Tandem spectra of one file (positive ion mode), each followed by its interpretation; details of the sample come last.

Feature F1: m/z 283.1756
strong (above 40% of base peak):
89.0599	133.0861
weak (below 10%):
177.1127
Level 2: Hexaethylene glycol | C12H26O7 | [M+H]+ | OCCOCCOCCOCCOCCOCCO. Eluted at 2.3 min.
Annotated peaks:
89.0599: C4H9O2+
133.0861: C6H13O3+
177.1127: C8H17O4+

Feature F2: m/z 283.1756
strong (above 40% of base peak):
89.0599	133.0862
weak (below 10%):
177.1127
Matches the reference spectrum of Hexaethylene glycol. Formula C12H26O7, ion [M+H]+, structure OCCOCCOCCOCCOCCOCCO. Compound class: Organic oxygen compounds > Organooxygen compounds. Eluted at 2.4 min.
Annotated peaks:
89.0599: C4H9O2+
133.0862: C6H13O3+
177.1127: C8H17O4+

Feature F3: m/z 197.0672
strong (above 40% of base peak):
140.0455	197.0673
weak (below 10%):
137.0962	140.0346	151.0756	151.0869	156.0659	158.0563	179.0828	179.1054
Likely formula C7H8N4O3 ([M+H]+, ion C7H9N4O3+). Eluted at 2.4 min.
Ranked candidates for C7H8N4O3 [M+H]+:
0.16 1,7-dimethyluric acid, Cn1c(=O)[nH]c2[nH]c(=O)n(C)c2c1=O
0.84 not listed
Annotated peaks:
140.0346: C6H6NO3+ (loss of CH3N3)
140.0455: C5H6N3O2+ (loss of C2H3NO)
158.0563: C5H8N3O3+ (loss of C2HN)
197.0673: C7H9N4O3+ (precursor)

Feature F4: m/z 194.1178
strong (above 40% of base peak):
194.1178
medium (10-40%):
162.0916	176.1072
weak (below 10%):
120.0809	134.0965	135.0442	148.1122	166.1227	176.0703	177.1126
Likely formula C11H15NO2 ([M+H]+, ion C11H16NO2+). Eluted at 2.4 min.
Annotated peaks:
120.0809: C8H10N+ (loss of C3H6O2)
134.0965: C9H12N+ (loss of C2H4O2)
135.0442: C8H7O2+ (loss of C3H9N)
148.1122: C10H14N+ (loss of CH2O2)
162.0916: C10H12NO+ (loss of CH4O)
166.1227: C10H16NO+ (loss of CO)
176.1072: C11H14NO+ (loss of H2O)
194.1178: C11H16NO2+ (precursor)

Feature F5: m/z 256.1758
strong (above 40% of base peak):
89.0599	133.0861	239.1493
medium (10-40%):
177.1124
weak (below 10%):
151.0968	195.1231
C10H22O6, seen as [M+NH4]+; assigned to pentaethylene glycol, OCCOCCOCCOCCOCCO. Likely class: Organooxygen compounds. Eluted at 2.5 min.
Ranked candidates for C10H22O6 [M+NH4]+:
0.91 pentaethylene glycol, OCCOCCOCCOCCOCCO
0.09 not listed
Annotated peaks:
89.0599: C4H9O2+
133.0861: C6H13O3+
151.0968: C6H15O4+
177.1124: C8H17O4+ (loss of C2H9NO2)
195.1231: C8H19O5+ (loss of C2H7NO)
239.1493: C10H23O6+ (loss of NH3)

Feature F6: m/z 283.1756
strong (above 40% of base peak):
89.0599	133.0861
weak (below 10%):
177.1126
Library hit: Hexaethylene glycol; C12H26O7; [M+H]+; O(CCOCCO)CCOCCOCCOCCO. Class: Organic oxygen compounds / Organooxygen compounds. Eluted at 2.5 min.
Annotated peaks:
89.0599: C4H9O2+
133.0861: C6H13O3+
177.1126: C8H17O4+

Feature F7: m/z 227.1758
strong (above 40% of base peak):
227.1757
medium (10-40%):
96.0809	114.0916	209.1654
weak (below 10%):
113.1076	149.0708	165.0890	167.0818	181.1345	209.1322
Composition C12H23N2O2+; not identified further. Eluted at 2.5 min.
Annotated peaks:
96.0809: C6H10N+
113.1076: C6H13N2+
114.0916: C6H12NO+
181.1345: C10H17N2O+ (loss of C2H6O)
209.1654: C12H21N2O+ (loss of H2O)
227.1757: C12H23N2O2+ (precursor)

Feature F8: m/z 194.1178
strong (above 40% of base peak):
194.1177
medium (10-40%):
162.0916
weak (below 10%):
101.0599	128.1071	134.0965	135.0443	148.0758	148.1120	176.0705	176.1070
Likely formula C11H15NO2 ([M+H]+, ion C11H16NO2+). Eluted at 2.6 min.
Annotated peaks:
101.0599: C5H9O2+ (loss of C6H7N)
128.1071: C7H14NO+ (loss of C4H2O)
134.0965: C9H12N+ (loss of C2H4O2)
135.0443: C8H7O2+ (loss of C3H9N)
148.0758: C9H10NO+ (loss of C2H6O)
148.1120: C10H14N+ (loss of CH2O2)
162.0916: C10H12NO+ (loss of CH4O)
176.1070: C11H14NO+ (loss of H2O)
194.1177: C11H16NO2+ (precursor)

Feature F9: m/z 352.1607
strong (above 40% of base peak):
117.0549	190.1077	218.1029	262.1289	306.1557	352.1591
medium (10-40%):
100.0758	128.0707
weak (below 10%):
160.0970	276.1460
Composition C14H26NO9+; not identified further. Eluted at 2.6 min.
Annotated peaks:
100.0758: C5H10NO+
117.0549: C5H9O3+
128.0707: C6H10NO2+
160.0970: C7H14NO3+
190.1077: C8H16NO4+
218.1029: C9H16NO5+
262.1289: C11H20NO6+ (loss of C3H6O3)
306.1557: C13H24NO7+ (loss of CH2O2)
352.1591: C14H26NO9+ (precursor)

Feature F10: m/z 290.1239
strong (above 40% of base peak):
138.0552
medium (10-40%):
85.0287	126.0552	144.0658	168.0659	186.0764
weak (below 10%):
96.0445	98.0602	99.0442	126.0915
Composition C12H20NO7+; not identified further. Likely class: Organooxygen compounds. Eluted at 2.6 min.
Annotated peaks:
85.0287: C4H5O2+
96.0445: C5H6NO+
98.0602: C5H8NO+
99.0442: C5H7O2+
126.0552: C6H8NO2+
126.0915: C7H12NO+
138.0552: C7H8NO2+
144.0658: C6H10NO3+
168.0659: C8H10NO3+
186.0764: C8H12NO4+

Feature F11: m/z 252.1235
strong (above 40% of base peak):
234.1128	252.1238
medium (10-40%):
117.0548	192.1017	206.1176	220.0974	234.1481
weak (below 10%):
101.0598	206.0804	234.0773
Likely formula C13H17NO4 ([M+H]+, ion C13H18NO4+). Eluted at 2.6 min.
Annotated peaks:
101.0598: C5H9O2+
117.0548: C5H9O3+
192.1017: C11H14NO2+ (loss of C2H4O2)
206.1176: C12H16NO2+ (loss of CH2O2)
220.0974: C12H14NO3+ (loss of CH4O)
234.1128: C13H16NO3+ (loss of H2O)
252.1238: C13H18NO4+ (precursor)

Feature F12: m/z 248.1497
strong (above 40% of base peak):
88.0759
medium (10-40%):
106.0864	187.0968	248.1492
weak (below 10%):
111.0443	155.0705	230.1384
Likely formula C11H21NO5 ([M+H]+, ion C11H22NO5+). Eluted at 2.6 min.
Ranked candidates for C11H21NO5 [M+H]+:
0.08 7-[bis(2-hydroxyethyl)amino]-7-oxoheptanoic acid, O=C(O)CCCCCC(=O)N(CCO)CCO
0.06 O=C(O)CCCCCC(=O)OCCNCCO (in silico)
0.86 not listed
Annotated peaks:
88.0759: C4H10NO+
106.0864: C4H12NO2+
111.0443: C6H7O2+
155.0705: C8H11O3+ (loss of C3H11NO2)
187.0968: C9H15O4+ (loss of C2H7NO)
230.1384: C11H20NO4+ (loss of H2O)
248.1492: C11H22NO5+ (precursor)

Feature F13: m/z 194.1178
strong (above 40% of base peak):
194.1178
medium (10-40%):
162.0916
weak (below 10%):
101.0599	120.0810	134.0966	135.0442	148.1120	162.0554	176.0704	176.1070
Composition C11H16NO2+; not identified further. Eluted at 2.7 min.
Annotated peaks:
101.0599: C5H9O2+ (loss of C6H7N)
120.0810: C8H10N+ (loss of C3H6O2)
134.0966: C9H12N+ (loss of C2H4O2)
135.0442: C8H7O2+ (loss of C3H9N)
148.1120: C10H14N+ (loss of CH2O2)
162.0916: C10H12NO+ (loss of CH4O)
176.1070: C11H14NO+ (loss of H2O)
194.1178: C11H16NO2+ (precursor)

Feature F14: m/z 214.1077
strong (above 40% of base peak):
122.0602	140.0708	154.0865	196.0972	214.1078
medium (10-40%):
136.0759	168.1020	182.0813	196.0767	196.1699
Likely formula C10H15NO4 ([M+H]+, ion C10H16NO4+). Eluted at 2.7 min.
Annotated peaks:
122.0602: C7H8NO+ (loss of C3H8O3)
136.0759: C8H10NO+ (loss of C2H6O3)
140.0708: C7H10NO2+ (loss of C3H6O2)
154.0865: C8H12NO2+ (loss of C2H4O2)
168.1020: C9H14NO2+ (loss of CH2O2)
182.0813: C9H12NO3+ (loss of CH4O)
196.0972: C10H14NO3+ (loss of H2O)
214.1078: C10H16NO4+ (precursor)

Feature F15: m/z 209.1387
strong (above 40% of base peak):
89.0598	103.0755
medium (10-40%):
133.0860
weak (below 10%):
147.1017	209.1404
Composition C9H21O5+; not identified further. Eluted at 2.7 min.
Annotated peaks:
89.0598: C4H9O2+
103.0755: C5H11O2+
133.0860: C6H13O3+ (loss of C3H8O2)
147.1017: C7H15O3+ (loss of C2H6O2)
209.1404: C9H21O5+ (precursor)

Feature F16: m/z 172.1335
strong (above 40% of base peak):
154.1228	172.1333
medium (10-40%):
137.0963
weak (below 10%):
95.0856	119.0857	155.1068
C9H17NO2, seen as [M+H]+. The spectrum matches gabapentin, NCC1(CC(=O)O)CCCCC1 (MSI level 2). A positional isomer or stereoisomer could give the same spectrum. (Carboxylic acids and derivatives). Eluted at 2.7 min.
Annotated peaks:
95.0856: C7H11+ (loss of C2H7NO2)
119.0857: C9H11+ (loss of 2 H2O + NH3)
137.0963: C9H13O+ (loss of H2O + NH3)
154.1228: C9H16NO+ (loss of H2O)
155.1068: C9H15O2+ (loss of NH3)
172.1333: C9H18NO2+ (precursor)

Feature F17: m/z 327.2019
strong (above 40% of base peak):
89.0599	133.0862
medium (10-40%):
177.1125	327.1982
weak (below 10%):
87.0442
C14H30O8, seen as [M+H]+; assigned to heptaethylene glycol, OCCOCCOCCOCCOCCOCCOCCO. Likely class: Organooxygen compounds. Eluted at 2.7 min.
Ranked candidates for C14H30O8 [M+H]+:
0.97 heptaethylene glycol, OCCOCCOCCOCCOCCOCCOCCO
0.03 not listed
Annotated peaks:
87.0442: C4H7O2+
89.0599: C4H9O2+
133.0862: C6H13O3+
177.1125: C8H17O4+
327.1982: C14H31O8+ (precursor)

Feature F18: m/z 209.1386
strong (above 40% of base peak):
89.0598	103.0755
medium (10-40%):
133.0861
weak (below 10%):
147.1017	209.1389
Composition C9H21O5+; not identified further. Likely class: Organooxygen compounds. Eluted at 2.8 min.
Annotated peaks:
89.0598: C4H9O2+
103.0755: C5H11O2+
133.0861: C6H13O3+ (loss of C3H8O2)
147.1017: C7H15O3+ (loss of C2H6O2)
209.1389: C9H21O5+ (precursor)

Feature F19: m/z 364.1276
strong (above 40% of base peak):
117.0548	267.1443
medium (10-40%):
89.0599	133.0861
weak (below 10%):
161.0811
Likely formula C11H22O10S ([M+NH4]+, ion C11H26NO10S+). Likely class: Organic sulfuric acids and derivatives. Eluted at 2.8 min.
Ranked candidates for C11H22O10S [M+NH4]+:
0.22 COC(=O)COCCOCCOCCOCCOS(=O)(=O)O (in silico)
0.78 not listed
Annotated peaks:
89.0599: C4H9O2+
117.0548: C5H9O3+
133.0861: C6H13O3+
161.0811: C7H13O4+
267.1443: C11H23O7+ (loss of H3NO3S)

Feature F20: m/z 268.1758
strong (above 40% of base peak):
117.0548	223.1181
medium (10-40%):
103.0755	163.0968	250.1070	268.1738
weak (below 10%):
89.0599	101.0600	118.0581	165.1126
Likely formula C11H22O6 ([M+NH4]+, ion C11H26NO6+). Likely class: Carboxylic acids and derivatives. Eluted at 2.8 min.
Ranked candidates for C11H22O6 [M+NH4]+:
0.11 methyl 2-[2-[2-(2-ethoxyethoxy)ethoxy]ethoxy]acetate, CCOCCOCCOCCOCC(=O)OC
0.89 not listed
Annotated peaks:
89.0599: C4H9O2+
101.0600: C5H9O2+
103.0755: C5H11O2+
117.0548: C5H9O3+
163.0968: C7H15O4+
165.1126: C7H17O4+
223.1181: C9H19O6+ (loss of C2H7N)
268.1738: C11H26NO6+ (precursor)

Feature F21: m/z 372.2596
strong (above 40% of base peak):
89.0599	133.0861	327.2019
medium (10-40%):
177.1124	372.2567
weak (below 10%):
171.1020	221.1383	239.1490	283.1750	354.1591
Likely formula C16H34O8 ([M+NH4]+, ion C16H38NO8+). Likely class: Organooxygen compounds. Eluted at 2.9 min.
Ranked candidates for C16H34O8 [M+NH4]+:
0.20 CCOCCOCCOCCOCCOCCOCCOCCO
0.80 not listed
Annotated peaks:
89.0599: C4H9O2+
133.0861: C6H13O3+
171.1020: C9H15O3+
177.1124: C8H17O4+
239.1490: C10H23O6+
283.1750: C12H27O7+ (loss of C4H11NO)
327.2019: C14H31O8+ (loss of C2H7N)
372.2567: C16H38NO8+ (precursor)

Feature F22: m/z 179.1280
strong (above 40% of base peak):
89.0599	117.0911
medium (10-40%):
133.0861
Composition C8H19O4+; not identified further. Eluted at 3.0 min.
Annotated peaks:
89.0599: C4H9O2+ (loss of C4H10O2)
117.0911: C6H13O2+ (loss of C2H6O2)
133.0861: C6H13O3+ (loss of C2H6O)

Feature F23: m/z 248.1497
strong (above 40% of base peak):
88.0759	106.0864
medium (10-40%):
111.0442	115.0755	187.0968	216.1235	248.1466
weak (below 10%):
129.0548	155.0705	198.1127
Likely formula C11H21NO5 ([M+H]+, ion C11H22NO5+). Eluted at 3.0 min.
Ranked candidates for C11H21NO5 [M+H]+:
0.08 7-[bis(2-hydroxyethyl)amino]-7-oxoheptanoic acid, O=C(O)CCCCCC(=O)N(CCO)CCO
0.06 O=C(O)CCCCCC(=O)OCCNCCO (in silico)
0.86 not listed
Annotated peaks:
88.0759: C4H10NO+
106.0864: C4H12NO2+
111.0442: C6H7O2+
115.0755: C6H11O2+
129.0548: C6H9O3+
155.0705: C8H11O3+ (loss of C3H11NO2)
187.0968: C9H15O4+ (loss of C2H7NO)
198.1127: C10H16NO3+ (loss of CH6O2)
216.1235: C10H18NO4+ (loss of CH4O)

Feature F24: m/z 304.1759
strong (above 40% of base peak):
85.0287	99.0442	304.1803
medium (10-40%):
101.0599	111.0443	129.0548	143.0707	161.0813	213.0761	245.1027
acylcarnitine; CAR 7:1;O2; C14H25NO6; [M+H]+. Eluted at 3.1 min.
Annotated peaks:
85.0287: C4H5O2+
99.0442: C5H7O2+
101.0599: C5H9O2+
111.0443: C6H7O2+
129.0548: C6H9O3+
143.0707: C7H11O3+
161.0813: C7H13O4+
245.1027: C11H17O6+ (loss of C3H9N)

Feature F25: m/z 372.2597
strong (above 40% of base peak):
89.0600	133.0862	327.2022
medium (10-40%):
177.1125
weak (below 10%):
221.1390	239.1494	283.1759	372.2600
Likely formula C16H34O8 ([M+NH4]+, ion C16H38NO8+). Likely class: Organooxygen compounds. Eluted at 3.2 min.
Ranked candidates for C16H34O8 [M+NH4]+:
0.20 CCOCCOCCOCCOCCOCCOCCOCCO
0.80 not listed
Annotated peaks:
89.0600: C4H9O2+
133.0862: C6H13O3+
177.1125: C8H17O4+
239.1494: C10H23O6+
283.1759: C12H27O7+ (loss of C4H11NO)
327.2022: C14H31O8+ (loss of C2H7N)
372.2600: C16H38NO8+ (precursor)

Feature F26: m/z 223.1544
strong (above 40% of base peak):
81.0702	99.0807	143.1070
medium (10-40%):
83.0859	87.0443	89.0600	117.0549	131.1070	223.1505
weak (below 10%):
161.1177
Likely formula C10H22O5 ([M+H]+, ion C10H23O5+). Eluted at 3.3 min.
Annotated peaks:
81.0702: C6H9+
83.0859: C6H11+
87.0443: C4H7O2+
89.0600: C4H9O2+
99.0807: C6H11O+
117.0549: C5H9O3+
131.1070: C7H15O2+ (loss of C3H8O3)
143.1070: C8H15O2+ (loss of C2H8O3)
161.1177: C8H17O3+ (loss of C2H6O2)

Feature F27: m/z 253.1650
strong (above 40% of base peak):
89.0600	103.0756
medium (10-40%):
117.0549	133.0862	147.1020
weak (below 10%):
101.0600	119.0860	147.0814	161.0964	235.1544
Composition C11H25O6+; not identified further. Likely class: Organooxygen compounds. Eluted at 3.3 min.
Annotated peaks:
89.0600: C4H9O2+
101.0600: C5H9O2+
103.0756: C5H11O2+
117.0549: C5H9O3+
119.0860: C9H11+
133.0862: C6H13O3+
147.1020: C7H15O3+
235.1544: C11H23O5+ (loss of H2O)

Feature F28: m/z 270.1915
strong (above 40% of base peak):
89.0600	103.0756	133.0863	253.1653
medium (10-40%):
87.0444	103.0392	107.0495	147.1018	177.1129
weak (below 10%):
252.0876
C11H24O6, seen as [M+NH4]+; assigned to 2,5,8,11,14-Pentaoxahexadecan-16-ol, COCCOCCOCCOCCOCCO. Eluted at 3.3 min.
Ranked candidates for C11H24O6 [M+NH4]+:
0.90 2,5,8,11,14-Pentaoxahexadecan-16-ol, COCCOCCOCCOCCOCCO
0.10 not listed
Annotated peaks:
87.0444: C4H7O2+
89.0600: C4H9O2+
103.0392: C4H7O3+
103.0756: C5H11O2+
107.0495: C7H7O+
133.0863: C6H13O3+
147.1018: C7H15O3+
177.1129: C8H17O4+ (loss of C3H11NO2)
253.1653: C11H25O6+ (loss of NH3)

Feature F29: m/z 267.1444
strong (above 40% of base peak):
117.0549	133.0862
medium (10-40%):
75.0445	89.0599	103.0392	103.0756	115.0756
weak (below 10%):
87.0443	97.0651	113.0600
Composition C11H23O7+; not identified further. Likely class: Carboxylic acids and derivatives. Eluted at 3.4 min.
Annotated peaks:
75.0445: C3H7O2+
87.0443: C4H7O2+
89.0599: C4H9O2+
97.0651: C6H9O+
103.0392: C4H7O3+
103.0756: C5H11O2+
113.0600: C6H9O2+
115.0756: C6H11O2+
117.0549: C5H9O3+
133.0862: C6H13O3+

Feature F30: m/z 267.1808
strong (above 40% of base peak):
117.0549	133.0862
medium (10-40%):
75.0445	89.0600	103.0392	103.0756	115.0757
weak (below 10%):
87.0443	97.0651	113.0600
Composition C12H27O6+; not identified further. Eluted at 3.4 min.
Annotated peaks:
75.0445: C3H7O2+
87.0443: C4H7O2+
89.0600: C4H9O2+
97.0651: C6H9O+
103.0392: C4H7O3+
103.0756: C5H11O2+
113.0600: C6H9O2+
115.0757: C6H11O2+
117.0549: C5H9O3+
133.0862: C6H13O3+

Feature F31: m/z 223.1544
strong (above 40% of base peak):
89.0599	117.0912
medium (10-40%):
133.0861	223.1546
Composition C10H23O5+; not identified further. Likely class: Organooxygen compounds. Eluted at 3.5 min.
Annotated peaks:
89.0599: C4H9O2+
117.0912: C6H13O2+
133.0861: C6H13O3+ (loss of C4H10O2)
223.1546: C10H23O5+ (precursor)

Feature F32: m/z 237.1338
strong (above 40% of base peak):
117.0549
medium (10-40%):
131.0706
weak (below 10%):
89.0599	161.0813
Likely formula C10H20O6 ([M+H]+, ion C10H21O6+). Eluted at 3.5 min.
Annotated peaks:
89.0599: C4H9O2+
117.0549: C5H9O3+
131.0706: C6H11O3+
161.0813: C7H13O4+ (loss of C3H8O2)

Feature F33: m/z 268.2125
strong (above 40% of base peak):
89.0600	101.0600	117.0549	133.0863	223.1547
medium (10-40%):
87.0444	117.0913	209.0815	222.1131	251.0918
Likely formula C12H26O5 ([M+NH4]+, ion C12H30NO5+). Eluted at 3.6 min.
Annotated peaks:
87.0444: C4H7O2+
89.0600: C4H9O2+
101.0600: C5H9O2+
117.0549: C5H9O3+
117.0913: C6H13O2+
133.0863: C6H13O3+
223.1547: C10H23O5+ (loss of C2H7N)

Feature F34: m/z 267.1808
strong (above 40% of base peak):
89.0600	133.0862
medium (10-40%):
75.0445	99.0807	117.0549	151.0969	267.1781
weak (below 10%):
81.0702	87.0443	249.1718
Likely formula C12H26O6 ([M+H]+, ion C12H27O6+). Eluted at 3.6 min.
Annotated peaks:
75.0445: C3H7O2+
81.0702: C6H9+
87.0443: C4H7O2+
89.0600: C4H9O2+
99.0807: C6H11O+
117.0549: C5H9O3+
133.0862: C6H13O3+
151.0969: C6H15O4+
267.1781: C12H27O6+ (precursor)

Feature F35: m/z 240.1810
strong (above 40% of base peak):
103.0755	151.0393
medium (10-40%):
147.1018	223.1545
C10H22O5, seen as [M+NH4]+; assigned to Tetraglyme, COCCOCCOCCOCCOC. Likely class: Organooxygen compounds. Eluted at 3.7 min.
Ranked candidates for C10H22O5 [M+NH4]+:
0.94 Tetraglyme, COCCOCCOCCOCCOC
0.06 not listed
Annotated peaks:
103.0755: C5H11O2+
147.1018: C7H15O3+ (loss of C3H11NO2)
223.1545: C10H23O5+ (loss of NH3)

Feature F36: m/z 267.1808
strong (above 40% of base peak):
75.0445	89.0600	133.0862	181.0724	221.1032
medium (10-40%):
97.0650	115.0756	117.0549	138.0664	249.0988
Likely formula C12H26O6 ([M+H]+, ion C12H27O6+). Eluted at 3.7 min.
Annotated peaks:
75.0445: C3H7O2+
89.0600: C4H9O2+
97.0650: C6H9O+
115.0756: C6H11O2+
117.0549: C5H9O3+
133.0862: C6H13O3+

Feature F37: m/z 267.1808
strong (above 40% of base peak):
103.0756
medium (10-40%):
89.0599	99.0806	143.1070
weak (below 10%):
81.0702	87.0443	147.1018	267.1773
Composition C12H27O6+; not identified further. Eluted at 3.8 min.
Annotated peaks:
81.0702: C6H9+
87.0443: C4H7O2+
89.0599: C4H9O2+
99.0806: C6H11O+
103.0756: C5H11O2+
143.1070: C8H15O2+
147.1018: C7H15O3+

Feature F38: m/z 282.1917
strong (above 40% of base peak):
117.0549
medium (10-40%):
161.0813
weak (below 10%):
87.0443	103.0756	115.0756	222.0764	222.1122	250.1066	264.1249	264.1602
Likely formula C12H24O6 ([M+NH4]+, ion C12H28NO6+). Eluted at 4.0 min.
Annotated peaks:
87.0443: C4H7O2+
103.0756: C5H11O2+
115.0756: C6H11O2+
117.0549: C5H9O3+

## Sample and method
Source given for the study: environmental samples
Acquired on: Q Exactive
Material: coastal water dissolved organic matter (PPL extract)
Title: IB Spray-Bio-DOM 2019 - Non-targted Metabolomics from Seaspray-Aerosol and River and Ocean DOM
